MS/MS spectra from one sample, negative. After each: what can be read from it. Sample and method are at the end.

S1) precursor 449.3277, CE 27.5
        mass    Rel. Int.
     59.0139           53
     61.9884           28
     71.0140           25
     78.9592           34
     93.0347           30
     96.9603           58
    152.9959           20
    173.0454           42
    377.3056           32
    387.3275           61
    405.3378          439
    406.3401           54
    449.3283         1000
Ion C27H45O5-, likely [M-H]- of C27H46O5; structure open.
Annotated peaks: m/z 449.3283 C27H45O5- (precursor); m/z 405.3378 C26H45O3-; m/z 387.3275 C26H43O2-; m/z 173.0454 C7H9O5-; m/z 93.0347 C6H5O-; m/z 71.0140 C3H3O2-; m/z 59.0139 C2H3O2-

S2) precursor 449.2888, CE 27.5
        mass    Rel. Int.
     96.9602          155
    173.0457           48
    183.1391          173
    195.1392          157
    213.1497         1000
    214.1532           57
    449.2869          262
No annotation.

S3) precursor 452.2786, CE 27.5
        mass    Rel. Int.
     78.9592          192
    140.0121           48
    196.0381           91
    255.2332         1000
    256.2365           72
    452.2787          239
[M-H]- of LPE 16:0, C21H44NO7P (rule-based lipid annotation).
Annotated peaks: m/z 452.2787 C21H43NO7P- (precursor); m/z 255.2332 C16H31O2-; m/z 196.0381 C5H11NO5P-; m/z 140.0121 C2H7NO4P-; m/z 78.9592 O3P-

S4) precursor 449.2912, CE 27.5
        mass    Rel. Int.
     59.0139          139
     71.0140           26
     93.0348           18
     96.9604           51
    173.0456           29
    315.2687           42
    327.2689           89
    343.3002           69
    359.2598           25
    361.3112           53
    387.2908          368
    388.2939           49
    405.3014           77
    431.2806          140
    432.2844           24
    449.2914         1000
Ion C26H41O6-, likely [M-H]- of C26H42O6; structure open.
Annotated peaks: m/z 449.2914 C26H41O6- (precursor); m/z 431.2806 C26H39O5-; m/z 405.3014 C25H41O4-; m/z 387.2908 C25H39O3-; m/z 361.3112 C24H41O2-; m/z 359.2598 C23H35O3-; m/z 173.0456 C7H9O5-; m/z 93.0348 C6H5O-; m/z 71.0140 C3H3O2-; m/z 59.0139 C2H3O2-

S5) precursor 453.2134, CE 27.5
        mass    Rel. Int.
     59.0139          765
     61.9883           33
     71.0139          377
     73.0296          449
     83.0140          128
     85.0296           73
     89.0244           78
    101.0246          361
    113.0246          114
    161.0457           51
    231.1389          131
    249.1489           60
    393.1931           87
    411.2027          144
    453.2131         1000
Ion formula C23H33O9-; adduct and structure open.
Annotated peaks: m/z 453.2131 C23H33O9- (precursor); m/z 411.2027 C21H31O8-; m/z 393.1931 C21H29O7-; m/z 231.1389 C15H19O2-; m/z 161.0457 C6H9O5-; m/z 113.0246 C5H5O3-; m/z 101.0246 C4H5O3-; m/z 89.0244 C3H5O3-; m/z 85.0296 C4H5O2-; m/z 83.0140 C4H3O2-; m/z 73.0296 C3H5O2-; m/z 71.0139 C3H3O2-; m/z 59.0139 C2H3O2-

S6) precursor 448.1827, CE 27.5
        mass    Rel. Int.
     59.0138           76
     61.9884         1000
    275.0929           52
Formula only (level 4): ion C19H30NO11-; adduct uncertain.
Annotated peaks: m/z 59.0138 C2H3O2-

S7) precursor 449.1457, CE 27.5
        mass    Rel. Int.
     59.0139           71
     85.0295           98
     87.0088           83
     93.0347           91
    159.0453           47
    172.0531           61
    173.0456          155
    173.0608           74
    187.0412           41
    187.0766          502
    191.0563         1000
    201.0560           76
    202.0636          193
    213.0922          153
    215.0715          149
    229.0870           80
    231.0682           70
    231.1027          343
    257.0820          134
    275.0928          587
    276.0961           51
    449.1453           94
Ion C22H25O10-, likely [M-H]- of C22H26O10; structure open. Class: Organooxygen compounds.
Annotated peaks: m/z 449.1453 C22H25O10- (precursor); m/z 275.0928 C15H15O5-; m/z 257.0820 C15H13O4-; m/z 231.1027 C14H15O3-; m/z 229.0870 C14H13O3-; m/z 215.0715 C13H11O3-; m/z 213.0922 C14H13O2-; m/z 202.0636 C12H10O3-•; m/z 201.0560 C12H9O3-; m/z 191.0563 C7H11O6-; m/z 187.0766 C12H11O2-; m/z 187.0412 C11H7O3-; m/z 173.0608 C11H9O2-; m/z 173.0456 C7H9O5-; m/z 159.0453 C10H7O2-; m/z 93.0347 C6H5O-; m/z 87.0088 C3H3O3-; m/z 85.0295 C4H5O2-; m/z 59.0139 C2H3O2-

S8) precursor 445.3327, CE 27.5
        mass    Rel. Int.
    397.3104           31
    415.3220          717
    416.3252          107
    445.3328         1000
Ion C28H45O4-, likely [M-H]- of C28H46O4; structure open.
Annotated peaks: m/z 445.3328 C28H45O4- (precursor); m/z 415.3220 C27H43O3-

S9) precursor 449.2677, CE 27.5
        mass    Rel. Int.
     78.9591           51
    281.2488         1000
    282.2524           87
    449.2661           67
Ion C22H42O7P-, likely [M-H]- of C22H43O7P; structure open. Class: Glycerophospholipids.
Possible structures for C22H43O7P [M-H]- (probability): 0.47 CCCCCCCCC=CCCCCCCCC(=O)OCC(O)COP(=O)(O)OC; 0.17 CCCCCCCCC=CCCCCCCCC(=O)OC(CO)COP(=O)(O)OC; 0.04 (2-methoxy-3-phosphonooxypropyl) (Z)-octadec-9-enoate, CCCCCCCCC=CCCCCCCCC(=O)OCC(COP(=O)(O)O)OC; 0.32 none of these
Annotated peaks: m/z 449.2661 C22H42O7P- (precursor); m/z 281.2488 C18H33O2-; m/z 78.9591 O3P-

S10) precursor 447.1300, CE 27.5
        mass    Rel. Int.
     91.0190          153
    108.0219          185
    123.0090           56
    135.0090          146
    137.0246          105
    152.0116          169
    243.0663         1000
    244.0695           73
Ion C22H23O10-, likely [M-H]- of C22H24O10; structure open.
Annotated peaks: m/z 243.0663 C14H11O4-; m/z 152.0116 C7H4O4-•; m/z 137.0246 C7H5O3-; m/z 108.0219 C6H4O2-•

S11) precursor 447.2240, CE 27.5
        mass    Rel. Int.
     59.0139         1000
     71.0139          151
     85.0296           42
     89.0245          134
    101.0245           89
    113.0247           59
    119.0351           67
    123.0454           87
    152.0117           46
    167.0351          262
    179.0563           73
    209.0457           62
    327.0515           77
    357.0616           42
Ion formula C21H35O10-; adduct and structure open. Class: Prenol lipids.
Annotated peaks: m/z 209.0457 C10H9O5-; m/z 179.0563 C6H11O6-; m/z 167.0351 C8H7O4-; m/z 123.0454 C7H7O2-; m/z 119.0351 C4H7O4-; m/z 113.0247 C5H5O3-; m/z 101.0245 C4H5O3-; m/z 89.0245 C3H5O3-; m/z 85.0296 C4H5O2-; m/z 71.0139 C3H3O2-; m/z 59.0139 C2H3O2-

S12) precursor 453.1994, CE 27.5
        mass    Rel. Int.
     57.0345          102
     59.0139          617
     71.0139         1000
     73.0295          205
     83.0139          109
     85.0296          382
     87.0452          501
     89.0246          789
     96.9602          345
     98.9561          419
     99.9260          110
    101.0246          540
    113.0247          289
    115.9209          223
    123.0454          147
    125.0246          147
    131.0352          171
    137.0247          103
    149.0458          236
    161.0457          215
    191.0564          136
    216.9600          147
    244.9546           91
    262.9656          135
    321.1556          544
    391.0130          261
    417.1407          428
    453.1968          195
Best formula C19H34O12 as [M-H]-; not identified further.
Annotated peaks: m/z 453.1968 C19H33O12- (precursor); m/z 321.1556 C14H25O8-; m/z 191.0564 C7H11O6-; m/z 161.0457 C6H9O5-; m/z 149.0458 C5H9O5-; m/z 137.0247 C7H5O3-; m/z 131.0352 C5H7O4-; m/z 125.0246 C6H5O3-; m/z 123.0454 C7H7O2-; m/z 113.0247 C5H5O3-; m/z 101.0246 C4H5O3-; m/z 89.0246 C3H5O3-; m/z 87.0452 C4H7O2-; m/z 85.0296 C4H5O2-; m/z 83.0139 C4H3O2-; m/z 73.0295 C3H5O2-; m/z 71.0139 C3H3O2-; m/z 59.0139 C2H3O2-; m/z 57.0345 C3H5O-

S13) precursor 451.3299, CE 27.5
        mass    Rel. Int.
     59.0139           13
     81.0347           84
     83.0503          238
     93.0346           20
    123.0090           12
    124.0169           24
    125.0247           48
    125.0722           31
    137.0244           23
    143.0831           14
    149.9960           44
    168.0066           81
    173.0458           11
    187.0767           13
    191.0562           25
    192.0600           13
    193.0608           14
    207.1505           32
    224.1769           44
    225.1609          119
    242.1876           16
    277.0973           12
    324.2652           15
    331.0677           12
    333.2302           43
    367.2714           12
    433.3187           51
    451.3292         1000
Ion formula C24H43N4O4-; adduct and structure open.
Annotated peaks: m/z 451.3292 C24H43N4O4- (precursor); m/z 433.3187 C24H41N4O3-; m/z 367.2714 C19H35N4O3-; m/z 333.2302 C18H29N4O2-; m/z 242.1876 C12H24N3O2-; m/z 225.1609 C12H21N2O2-; m/z 224.1769 C12H22N3O-; m/z 207.1505 C12H19N2O-; m/z 187.0767 C12H11O2-; m/z 143.0831 C6H11N2O2-; m/z 137.0244 C7H5O3-; m/z 125.0722 C6H9N2O-; m/z 125.0247 C6H5O3-; m/z 124.0169 C6H4O3-•; m/z 93.0346 C6H5O-; m/z 83.0503 C5H7O-; m/z 81.0347 C5H5O-; m/z 59.0139 C2H3O2-

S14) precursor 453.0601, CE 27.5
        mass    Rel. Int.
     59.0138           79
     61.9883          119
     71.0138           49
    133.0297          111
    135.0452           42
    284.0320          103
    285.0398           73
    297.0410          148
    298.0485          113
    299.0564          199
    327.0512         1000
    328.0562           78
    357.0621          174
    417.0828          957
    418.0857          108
Ion formula C20H18ClO10-; adduct and structure open.
Annotated peaks: m/z 417.0828 C20H17O10-; m/z 357.0621 C18H13O8-; m/z 327.0512 C17H11O7-; m/z 299.0564 C16H11O6-; m/z 298.0485 C16H10O6-•; m/z 297.0410 C16H9O6-; m/z 135.0452 C8H7O2-; m/z 133.0297 C8H5O2-; m/z 71.0138 C3H3O2-; m/z 59.0138 C2H3O2-

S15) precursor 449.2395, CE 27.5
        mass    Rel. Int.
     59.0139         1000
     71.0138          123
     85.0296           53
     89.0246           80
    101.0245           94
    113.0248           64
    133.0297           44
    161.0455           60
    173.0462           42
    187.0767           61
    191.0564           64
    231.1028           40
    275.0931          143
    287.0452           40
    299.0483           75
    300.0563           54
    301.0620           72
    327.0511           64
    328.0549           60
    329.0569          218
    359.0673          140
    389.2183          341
Ion formula C21H37O10-; adduct and structure open.
Annotated peaks: m/z 389.2183 C19H33O8-; m/z 231.1028 C14H15O3-; m/z 191.0564 C7H11O6-; m/z 187.0767 C12H11O2-; m/z 173.0462 C7H9O5-; m/z 161.0455 C6H9O5-; m/z 133.0297 C8H5O2-; m/z 113.0248 C5H5O3-; m/z 101.0245 C4H5O3-; m/z 89.0246 C3H5O3-; m/z 85.0296 C4H5O2-; m/z 71.0138 C3H3O2-; m/z 59.0139 C2H3O2-

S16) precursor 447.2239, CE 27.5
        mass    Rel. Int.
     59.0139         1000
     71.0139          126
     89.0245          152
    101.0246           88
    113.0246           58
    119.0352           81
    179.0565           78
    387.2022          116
Ion formula C21H35O10-; adduct and structure open. Class: Prenol lipids.
Annotated peaks: m/z 387.2022 C19H31O8-; m/z 179.0565 C6H11O6-; m/z 119.0352 C4H7O4-; m/z 113.0246 C5H5O3-; m/z 101.0246 C4H5O3-; m/z 89.0245 C3H5O3-; m/z 71.0139 C3H3O2-; m/z 59.0139 C2H3O2-

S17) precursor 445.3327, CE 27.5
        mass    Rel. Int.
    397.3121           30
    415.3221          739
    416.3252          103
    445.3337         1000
Ion C28H45O4-, likely [M-H]- of C28H46O4; structure open.
Annotated peaks: m/z 445.3337 C28H45O4- (precursor); m/z 415.3221 C27H43O3-; m/z 397.3121 C27H41O2-

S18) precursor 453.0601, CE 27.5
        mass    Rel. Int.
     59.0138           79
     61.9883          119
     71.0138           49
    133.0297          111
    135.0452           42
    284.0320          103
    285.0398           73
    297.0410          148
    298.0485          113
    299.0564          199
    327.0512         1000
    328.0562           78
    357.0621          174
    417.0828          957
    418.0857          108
Ion formula C20H18ClO10-; adduct and structure open.
Annotated peaks: m/z 417.0828 C20H17O10-; m/z 357.0621 C18H13O8-; m/z 327.0512 C17H11O7-; m/z 299.0564 C16H11O6-; m/z 298.0485 C16H10O6-•; m/z 297.0410 C16H9O6-; m/z 135.0452 C8H7O2-; m/z 133.0297 C8H5O2-; m/z 71.0138 C3H3O2-; m/z 59.0138 C2H3O2-

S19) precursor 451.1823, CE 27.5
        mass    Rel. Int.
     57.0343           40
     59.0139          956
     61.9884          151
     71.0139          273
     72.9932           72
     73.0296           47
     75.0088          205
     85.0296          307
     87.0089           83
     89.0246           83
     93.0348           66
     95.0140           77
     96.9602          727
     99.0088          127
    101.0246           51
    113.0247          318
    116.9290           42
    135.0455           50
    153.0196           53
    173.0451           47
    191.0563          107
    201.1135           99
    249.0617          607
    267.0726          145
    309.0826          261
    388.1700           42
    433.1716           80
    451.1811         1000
Ion formula C19H31O12-; adduct and structure open.
Annotated peaks: m/z 451.1811 C19H31O12- (precursor); m/z 433.1716 C19H29O11-; m/z 309.0826 C11H17O10-; m/z 267.0726 C9H15O9-; m/z 249.0617 C9H13O8-; m/z 201.1135 C10H17O4-; m/z 191.0563 C7H11O6-; m/z 173.0451 C7H9O5-; m/z 153.0196 C7H5O4-; m/z 135.0455 C8H7O2-; m/z 113.0247 C5H5O3-; m/z 101.0246 C4H5O3-; m/z 99.0088 C4H3O3-; m/z 95.0140 C5H3O2-; m/z 93.0348 C6H5O-; m/z 89.0246 C3H5O3-; m/z 87.0089 C3H3O3-; m/z 85.0296 C4H5O2-; m/z 75.0088 C2H3O3-; m/z 73.0296 C3H5O2-; m/z 72.9932 C2HO3-; m/z 71.0139 C3H3O2-; m/z 59.0139 C2H3O2-; m/z 57.0343 C3H5O-

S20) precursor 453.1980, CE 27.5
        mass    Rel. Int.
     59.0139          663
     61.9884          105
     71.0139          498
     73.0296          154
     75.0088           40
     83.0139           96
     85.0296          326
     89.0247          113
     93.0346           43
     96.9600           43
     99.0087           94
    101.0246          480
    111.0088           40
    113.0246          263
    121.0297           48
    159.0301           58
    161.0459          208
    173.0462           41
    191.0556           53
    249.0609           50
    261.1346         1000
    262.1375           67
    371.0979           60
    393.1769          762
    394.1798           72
Ion formula C19H33O12-; adduct and structure open.
Annotated peaks: m/z 393.1769 C17H29O10-; m/z 261.1346 C12H21O6-; m/z 191.0556 C7H11O6-; m/z 173.0462 C7H9O5-; m/z 161.0459 C6H9O5-; m/z 159.0301 C6H7O5-; m/z 121.0297 C7H5O2-; m/z 113.0246 C5H5O3-; m/z 111.0088 C5H3O3-; m/z 101.0246 C4H5O3-; m/z 99.0087 C4H3O3-; m/z 93.0346 C6H5O-; m/z 89.0247 C3H5O3-; m/z 85.0296 C4H5O2-; m/z 83.0139 C4H3O2-; m/z 75.0088 C2H3O3-; m/z 73.0296 C3H5O2-; m/z 71.0139 C3H3O2-; m/z 59.0139 C2H3O2-

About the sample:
Study organism: Phyllostachys edulis
Acquired on: Q Exactive
Data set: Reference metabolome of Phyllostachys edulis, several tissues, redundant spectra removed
